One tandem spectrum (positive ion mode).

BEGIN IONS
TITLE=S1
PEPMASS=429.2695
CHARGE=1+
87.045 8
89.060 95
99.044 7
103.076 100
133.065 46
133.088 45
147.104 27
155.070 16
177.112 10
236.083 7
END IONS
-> Likely formula C19H40O10 ([M+H]+, ion C19H41O10+). tR 4.6 min.
Ranked candidates for C19H40O10 [M+H]+: nonaethylene glycol monomethyl ether, COCCOCCOCCOCCOCCOCCOCCOCCOCCO, p=0.30 | other, p=0.70
Peak assignments: 87.045 = C4H7O2+ | 89.060 = C4H9O2+ | 99.044 = C5H7O2+ | 103.076 = C5H11O2+ | 133.065 = C9H9O+ | 147.104 = C7H15O3+ | 177.112 = C8H17O4+

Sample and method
Species: Homo sapiens
Acquired on: Q Exactive
Study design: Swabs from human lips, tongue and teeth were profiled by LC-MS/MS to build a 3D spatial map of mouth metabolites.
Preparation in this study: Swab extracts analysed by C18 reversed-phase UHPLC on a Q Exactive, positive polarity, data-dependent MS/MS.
Method: C18 RP-UHPLC, Q Exactive, positive mode
Material: mouth swab
Study: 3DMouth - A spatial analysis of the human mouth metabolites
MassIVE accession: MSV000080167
